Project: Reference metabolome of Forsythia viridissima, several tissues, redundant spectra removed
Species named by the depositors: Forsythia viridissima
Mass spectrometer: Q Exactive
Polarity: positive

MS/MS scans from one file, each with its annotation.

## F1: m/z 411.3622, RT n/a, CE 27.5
Strong [>25%]: 411.362 [C29H47O+ precursor] 393.351 [C29H45+] 203.180 [C15H23+] 189.164 [C14H21+] 175.148 [C13H19+] 135.117 [C10H15+] 133.101 [C10H13+] 121.101 [C9H13+] 119.086 [C9H11+] 109.102 [C8H13+] 107.086 [C8H11+] 95.086 [C7H11+] 93.070 [C7H9+] 81.071 [C6H9+]
-> Composition C29H47O+; not identified further. Estimated probability 1.00.

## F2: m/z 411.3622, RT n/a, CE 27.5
Strong [>25%]: 411.363 [C29H47O+ precursor] 393.351 [C29H45+] 203.180 [C15H23+] 175.148 [C13H19+] 163.148 [C12H19+] 147.117 [C11H15+] 133.101 [C10H13+] 121.102 [C9H13+] 119.086 [C9H11+] 109.102 [C8H13+] 107.086 [C8H11+] 95.086 [C7H11+] 93.071 [C7H9+] 81.071 [C6H9+]
-> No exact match. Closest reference: Katonic acid methyl ester, COC(=O)C1(C)CCC2(C)CCC3(C)C(=CCC4C5(C)CCC(O)C(C)(C)C5CCC43C)C2C1 ([M+H-H2O]+ 453.3727), shifted by -42.0106 (-C2H2O). That gives C29H47O+.

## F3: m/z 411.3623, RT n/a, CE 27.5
Strong [>25%]: 411.363 [C29H47O+ precursor] 203.180 [C15H23+] 189.164 [C14H21+] 163.148 [C12H19+] 149.133 [C11H17+] 135.117 [C10H15+] 121.102 [C9H13+] 119.086 [C9H11+] 109.102 [C8H13+] 107.086 [C8H11+] 105.070 [C8H9+] 95.086 [C7H11+] 93.071 [C7H9+] 81.071 [C6H9+]
-> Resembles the [M+H-H2O]+ spectrum of Katonic acid methyl ester (COC(=O)C1(C)CCC2(C)CCC3(C)C(=CCC4C5(C)CCC(O)C(C)(C)C5CCC43C)C2C1, m/z 453.3727); the precursor differs by -C2H2O. Ion formula C29H47O+.

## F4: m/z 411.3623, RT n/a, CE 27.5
Strong [>25%]: 411.363 [C29H47O+ precursor] 393.352 [C29H45+] 135.117 [C10H15+] 133.101 [C10H13+] 121.102 [C9H13+] 119.086 [C9H11+] 109.102 [C8H13+] 107.086 [C8H11+] 95.086 [C7H11+] 93.071 [C7H9+] 81.071 [C6H9+]
Weak [<25%]: 163.148 [C12H19+] 149.133 [C11H17+] 123.117 [C9H15+]
-> Composition C29H47O+; not identified further. Estimated probability 1.00.

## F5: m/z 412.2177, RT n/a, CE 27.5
Strong [>25%]: 145.050 [C6H9O4+] 133.050 [C5H9O4+] 127.039 [C6H7O3+] 115.039 [C5H7O3+] 97.029 [C5H5O2+] 85.029 [C4H5O2+] 73.029 [C3H5O2+] 69.034 [C4H5O+] 57.034 [C3H5O+]
Weak [<25%]: 163.060 [C6H11O5+] 109.029 [C6H5O2+] 87.045 [C4H7O2+] 81.034 [C5H5O+] 61.029 [C2H5O2+]
-> Level 2: 3-Hexenylvicianoside | C17H30O10 | [M+NH4]+ | CCC=CCCOC1OC(COC2OCC(O)C(O)C2O)C(O)C(O)C1O No standard was run, so an isomer is possible.

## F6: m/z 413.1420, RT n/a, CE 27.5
Strong [>25%]: 281.099 [C10H13N6O4+ from *n1cnc2c(NC(=O)NC(C(=O)O)C(C)O)ncnc21] 162.041 [C6H4N5O+] 136.062 [C5H6N5+ protonated adenine]
Weak [<25%]: 120.066 [C4H10NO3+ from *NC(C(=O)O)C(C)O]
-> Neutral formula C15H20N6O8 ([M+H]+); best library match N6-Threonylcarbamoyladenosine, SMILES CC(O)C(NC(=O)Nc1ncnc2c1ncn2C1OC(CO)C(O)C1O)C(=O)O. Isomers are not excluded.

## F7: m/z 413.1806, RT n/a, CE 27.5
Strong [>25%]: 233.117 [C14H17O3+] 215.107 [C14H15O2+] 205.123 [C13H17O2+] 191.107 [C12H15O2+] 187.112 [C13H15O+] 173.096 [C12H13O+] 163.112 [C11H15O+] 159.117 [C12H15+] 145.101 [C11H13+] 125.060 [C7H9O2+] 107.086 [C8H11+] 105.070 [C8H9+] 97.065 [C6H9O+] 83.050 [C5H7O+]
-> Composition C20H29O9+; not identified further. Estimated probability 0.93.

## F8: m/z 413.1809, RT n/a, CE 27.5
Strong [>25%]: 413.180 [C20H29O9+ precursor] 251.128 [C14H19O4+] 233.118 [C14H17O3+] 215.107 [C14H15O2+] 205.122 [C13H17O2+] 191.107 [C12H15O2+] 187.112 [C13H15O+] 173.096 [C12H13O+] 145.101 [C11H13+] 137.060 [C8H9O2+] 109.065 [C7H9O+] 105.070 [C8H9+] 95.050 [C6H7O+] 81.071 [C6H9+]
-> Composition C20H29O9+; not identified further. Estimated probability 0.99.

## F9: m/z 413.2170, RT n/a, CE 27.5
Strong [>25%]: 251.164 [C15H23O3+] 233.154 [C15H21O2+]
Weak [<25%]: 191.143 [C13H19O+] 145.101 [C11H13+] 135.081 [C9H11O+] 125.060 [C7H9O2+] 119.086 [C9H11+] 109.065 [C7H9O+] 107.086 [C8H11+] 105.070 [C8H9+] 97.065 [C6H9O+] 85.029 [C4H5O2+] 81.071 [C6H9+] 69.034 [C4H5O+]
-> Composition C21H33O8+; not identified further. Class: Prenol lipids. Estimated probability 1.00.

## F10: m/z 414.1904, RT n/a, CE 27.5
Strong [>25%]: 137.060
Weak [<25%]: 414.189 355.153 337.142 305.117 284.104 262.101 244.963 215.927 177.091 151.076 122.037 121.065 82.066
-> Unassigned.

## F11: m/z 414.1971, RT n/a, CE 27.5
Strong [>25%]: 115.039 [C5H7O3+] 103.076 [C5H11O2+] 97.029 [C5H5O2+] 85.065 [C5H9O+] 85.029 [C4H5O2+] 73.029 [C3H5O2+] 57.034 [C3H5O+]
Weak [<25%]: 166.050 [C8H8NO3+] 145.050 [C6H9O4+] 133.050 [C5H9O4+] 127.039 [C6H7O3+] 69.034 [C4H5O+] 61.029 [C2H5O2+] 59.050 [C3H7O+]
-> Likely formula C16H28O11 ([M+NH4]+, ion C16H32NO11+). Estimated probability 0.94.

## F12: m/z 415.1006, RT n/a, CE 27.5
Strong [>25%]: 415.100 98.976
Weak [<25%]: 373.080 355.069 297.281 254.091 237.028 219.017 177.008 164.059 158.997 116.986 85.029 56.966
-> Unassigned.

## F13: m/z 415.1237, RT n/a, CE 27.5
Strong [>25%]: 147.044 [C9H7O2+]
Weak [<25%]: 119.050 [C8H7O+] 91.055 [C7H7+]
-> Composition C18H23O11+; not identified further. Estimated probability 1.00.

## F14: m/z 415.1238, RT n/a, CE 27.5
Strong [>25%]: 147.044 [C9H7O2+]
Weak [<25%]: 235.133 [C14H19O3+] 217.123 [C14H17O2+] 119.049 [C8H7O+] 91.055 [C7H7+] 85.029 [C4H5O2+] 73.066 [C4H9O+]
-> Composition C18H23O11+; not identified further. Estimated probability 1.00.

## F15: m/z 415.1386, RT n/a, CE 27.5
Strong [>25%]: 165.055 [C9H9O3+] 107.050 [C7H7O+]
Weak [<25%]: 263.091 [C14H15O5+] 245.081 [C14H13O4+] 237.076 [C12H13O5+] 219.065 [C12H11O4+] 203.070 [C12H11O3+] 147.044 [C9H7O2+] 137.060 [C8H9O2+] 119.049 [C8H7O+] 109.065 [C7H9O+] 91.055 [C7H7+] 85.029 [C4H5O2+] 69.034 [C4H5O+]
-> Tentative composition C22H23O8+. Estimated probability 0.82.
Ranked candidates for C22H22O8 [M+H]+: 0.21 peperomin A, COc1cc(C(c2cc(OC)c3c(c2)OCO3)C2COC(=O)C2C)cc2c1OCO2 | 0.03 COc1cc(C=C2C(=O)OCC2Cc2cc(OC)c3c(c2)OCO3)cc(OC)c1O | 0.76 something else

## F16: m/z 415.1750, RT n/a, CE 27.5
Strong [>25%]: 151.075 [C9H11O2+]
Weak [<25%]: 397.165 [C23H25O6+] 379.154 [C23H23O5+] 369.170 [C22H25O5+] 237.112 [C13H17O4+] 189.091 [C12H13O2+] 179.070 [C10H11O3+] 177.091 [C11H13O2+] 175.075 [C11H11O2+] 149.133 [C11H17+] 147.044 [C9H7O2+] 146.073 136.052 119.049 [C8H7O+]
-> Likely formula C23H26O7 ([M+H]+, ion C23H27O7+). Estimated probability 0.94.

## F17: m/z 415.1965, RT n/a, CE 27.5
Strong [>25%]: 253.144 [C14H21O4+] 235.133 [C14H19O3+] 229.143 [C12H21O4+] 217.123 [C14H17O2+] 193.123 [C12H17O2+] 165.128 [C11H17O+] 147.117 [C11H15+] 123.081 [C8H11O+] 119.086 [C9H11+] 109.065 [C7H9O+] 107.086 [C8H11+] 105.070 [C8H9+] 93.070 [C7H9+] 81.071 [C6H9+]
-> Tentative composition C20H31O9+. Estimated probability 0.84.

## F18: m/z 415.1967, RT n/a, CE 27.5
Strong [>25%]: 253.144 [C14H21O4+] 235.133 [C14H19O3+] 193.123 [C12H17O2+] 165.128 [C11H17O+] 147.117 [C11H15+] 121.065 [C8H9O+] 119.086 [C9H11+] 109.065 [C7H9O+] 107.086 [C8H11+] 105.071 [C8H9+] 95.086 [C7H11+] 93.071 [C7H9+] 91.055 [C7H7+] 81.071 [C6H9+]
-> Tentative composition C20H31O9+. Estimated probability 0.84.

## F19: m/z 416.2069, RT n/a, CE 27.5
Strong [>25%]: 371.149 [C21H23O6+] 353.138 [C21H21O5+] 247.096 [C14H15O4+] 219.102 [C13H15O3+] 151.076 [C9H11O2+]
Weak [<25%]: 322.121 247.075 203.107 [C13H15O2+] 189.091 [C12H13O2+] 177.091 [C11H13O2+] 176.084 [C11H12O2+•] 159.154 158.159 137.060 [C8H9O2+]
-> Tentative composition C23H30NO6+. Estimated probability 0.63.

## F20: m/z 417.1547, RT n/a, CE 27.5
Strong [>25%]: 417.155 [C22H25O8+ precursor] 181.050 [C9H9O4+] 167.070 [C9H11O3+]
Weak [<25%]: 387.144 [C21H23O7+] 233.081 [C13H13O4+] 191.070 [C11H11O3+] 173.060 [C11H9O2+] 145.065 [C10H9O+] 131.049 [C9H7O+] 123.044 [C7H7O2+] 117.070 [C9H9+] 107.050 [C7H7O+] 103.055 [C8H7+] 79.055 [C6H7+]
-> Composition C22H25O8+; not identified further. Estimated probability 0.99.
Ranked candidates for C22H26O9 [M+H-H2O]+: 0.34 Ciwujiatone, COc1cc(C(=O)C2COC(c3cc(OC)c(O)c(OC)c3)C2CO)cc(OC)c1O | 0.66 something else

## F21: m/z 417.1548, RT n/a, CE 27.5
Strong [>25%]: 417.155 [C22H25O8+ precursor] 181.050 [C9H9O4+] 167.071 [C9H11O3+]
Weak [<25%]: 387.145 [C21H23O7+] 233.081 [C13H13O4+] 191.070 [C11H11O3+] 173.060 [C11H9O2+] 163.076 [C10H11O2+] 145.065 [C10H9O+] 131.049 [C9H7O+] 123.044 [C7H7O2+] 117.070 [C9H9+] 107.050 [C7H7O+] 103.055 [C8H7+]
-> Composition C22H25O8+; not identified further. Estimated probability 1.00.

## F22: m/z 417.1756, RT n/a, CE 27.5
Strong [>25%]: 181.050 [C9H9O4+] 167.071 [C9H11O3+] 127.039 [C6H7O3+] 123.117 [C9H15+] 81.071 [C6H9+]
Weak [<25%]: 191.070 [C11H11O3+] 169.122 [C10H17O2+] 151.112 [C10H15O+] 109.029 [C6H5O2+] 97.029 [C5H5O2+] 95.086 [C7H11+] 85.029 [C4H5O2+] 81.034 [C5H5O+] 67.055 [C5H7+]
-> Likely formula C19H28O10 ([M+H]+, ion C19H29O10+). Estimated probability 0.77.

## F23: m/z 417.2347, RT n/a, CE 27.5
Strong [>25%]: 229.119 [C10H17N2O4+] 201.124 [C9H17N2O3+] 189.124 [C8H17N2O3+] 86.097 [C5H12N+] 72.082 [C4H10N+]
Weak [<25%]: 328.187 [C15H26N3O5+] 227.107 [C15H15O2+] 219.138 [C14H19O2+] 167.071 [C9H11O3+] 156.102 [C8H14NO2+] 141.102 [C7H13N2O+] 107.050 [C7H7O+] 88.040 [C3H6NO2+] 55.055 [C4H7+]
-> Likely formula C18H32N4O7 ([M+H]+, ion C18H33N4O7+). Estimated probability 0.95.

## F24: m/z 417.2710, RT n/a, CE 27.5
Strong [>25%]: 86.097 [C5H12N+]
Weak [<25%]: 298.212 [C15H28N3O3+] 233.150 [C10H21N2O4+] 185.129 [C9H17N2O2+] 157.134 [C8H17N2O+] 69.071 [C5H9+]
-> Likely formula C19H36N4O6 ([M+H]+, ion C19H37N4O6+). Estimated probability 0.98.

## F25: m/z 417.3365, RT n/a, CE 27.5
Strong [>25%]: 417.336 [C27H45O3+ precursor]
Weak [<25%]: 191.180 169.122 135.117 [C10H15+] 121.101 [C9H13+] 119.086 [C9H11+] 113.060 109.102 [C8H13+] 109.065 [C7H9O+] 107.086 [C8H11+] 105.070 [C8H9+] 95.086 [C7H11+] 93.071 [C7H9+] 81.071 [C6H9+]
-> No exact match. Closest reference: Panaxatriol, CC1(C)CCCC(C)(C2CCC3(C)C2C(O)CC2C4(C)CCC(O)C(C)(C)C4C(O)CC23C)O1 ([M+H-H2O]+ 459.3833), shifted by -42.0470 (-C3H6). That gives C27H45O3+. The link is tentative.

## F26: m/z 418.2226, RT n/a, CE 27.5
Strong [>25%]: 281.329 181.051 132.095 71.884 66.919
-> No annotation.

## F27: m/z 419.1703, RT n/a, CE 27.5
Strong [>25%]: 209.081 [C11H13O4+] 191.070 [C11H11O3+] 181.050 [C9H9O4+] 177.055 [C10H9O3+] 167.071 [C9H11O3+] 55.019 [C3H3O+]
Weak [<25%]: 419.171 [C22H27O8+ precursor] 163.076 [C10H11O2+] 161.060 [C10H9O2+] 149.060 [C9H9O2+] 148.052 [C9H8O2+•] 131.049 [C9H7O+] 105.070 [C8H9+] 103.055 [C8H7+]
-> Composition C22H27O8+; not identified further. Estimated probability 1.00.
Ranked candidates: 0.14 syringaresinol, COc1cc(C2OCC3C(c4cc(OC)c(O)c(OC)c4)OCC23)cc(OC)c1O as [M+H]+ | 0.04 COc1cc(C(O)C(CO)Oc2c(OC)cc(C=CCO)cc2OC)cc(OC)c1O as [M+H-H2O]+ | 0.04 COc1cc(C2OC(c3cc(OC)c(O)c(OC)c3)C(CO)C2CO)cc(OC)c1O as [M+H-H2O]+ | 0.78 something else

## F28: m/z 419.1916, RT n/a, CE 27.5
Strong [>25%]: 155.143 [C10H19O+] 153.128 [C10H17O+] 127.039 [C6H7O3+] 113.097 [C7H13O+] 109.029 [C6H5O2+] 95.086 [C7H11+] 87.008 [C3H3O3+] 85.029 [C4H5O2+] 81.034 [C5H5O+] 69.034 [C4H5O+]
Weak [<25%]: 159.029 [C6H7O5+] 145.050 [C6H9O4+] 97.029 [C5H5O2+] 57.071 [C4H9+]
-> Composition C19H31O10+; not identified further. Estimated probability 0.98.

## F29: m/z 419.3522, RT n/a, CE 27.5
Strong [>25%]: 419.352 [C27H47O3+ precursor] 153.055 [C8H9O3+]
Weak [<25%]: 141.055 [C7H9O3+] 125.060 [C7H9O2+] 99.045 [C5H7O2+]
-> Likely formula C27H46O3 ([M+H]+, ion C27H47O3+). Estimated probability 0.90.
Ranked candidates for C27H46O3 [M+H]+: 0.08 CCCCCCCCCCCCCCCCCCCCC1=CC(=O)C=C(OC)C1=O (in silico) | 0.04 COc1c(O)cc(O)cc1CCC(C)CCCC(C)CCCC(C)CCC=C(C)C | 0.88 something else

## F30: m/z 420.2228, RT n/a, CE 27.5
Strong [>25%]: 81.071 [C6H9+]
Weak [<25%]: 145.050 [C6H9O4+] 137.133 [C10H17+] 127.039 [C6H7O3+] 105.019 [C3H5O4+] 97.029 [C5H5O2+] 95.086 [C7H11+] 85.029 [C4H5O2+] 79.055 [C6H7+]
-> Likely formula C19H30O9 ([M+NH4]+, ion C19H34NO9+). Estimated probability 0.98.
Ranked candidates for C19H30O9 [M+NH4]+: 0.44 C=CC(C)(CCC=C(C)C)OC1OC(COC(=O)CC(=O)O)C(O)C(O)C1O | 0.33 CC(C)=CCCC(C)=CCOC1OC(COC(=O)CC(=O)O)C(O)C(O)C1O | 0.23 something else

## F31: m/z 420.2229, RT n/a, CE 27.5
Strong [>25%]: 81.071 [C6H9+]
Weak [<25%]: 145.050 [C6H9O4+] 137.133 [C10H17+] 127.039 [C6H7O3+] 105.019 [C3H5O4+] 97.029 [C5H5O2+] 95.086 [C7H11+] 85.029 [C4H5O2+] 79.055 [C6H7+] 69.071 [C5H9+] 67.055 [C5H7+]
-> Likely formula C19H30O9 ([M+NH4]+, ion C19H34NO9+). Estimated probability 0.98.
Ranked candidates for C19H30O9 [M+NH4]+: 0.44 C=CC(C)(CCC=C(C)C)OC1OC(COC(=O)CC(=O)O)C(O)C(O)C1O | 0.33 CC(C)=CCCC(C)=CCOC1OC(COC(=O)CC(=O)O)C(O)C(O)C1O | 0.23 something else

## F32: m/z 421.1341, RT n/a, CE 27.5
Strong [>25%]: 127.039 [C6H7O3+]
Weak [<25%]: 289.092
-> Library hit: Cc1occc(=O)c1OC1OC(COC2OCC(O)(CO)C2O)C(O)C(O)C1O; C17H24O12; [M+H]+. A positional isomer or stereoisomer could give the same spectrum.

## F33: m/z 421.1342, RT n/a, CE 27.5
Strong [>25%]: 173.081 [C8H13O4+] 141.055 [C7H9O3+] 113.060 [C6H9O2+]
Weak [<25%]: 155.070 [C8H11O3+] 127.039 [C6H7O3+] 109.029 [C6H5O2+] 98.037 95.050 [C6H7O+] 85.065 [C5H9O+] 85.029 [C4H5O2+] 81.034 [C5H5O+] 71.050 [C4H7O+] 69.034 [C4H5O+] 53.039 [C4H5+]
-> Likely formula C17H24O12 ([M+H]+, ion C17H25O12+). Estimated probability 0.86.
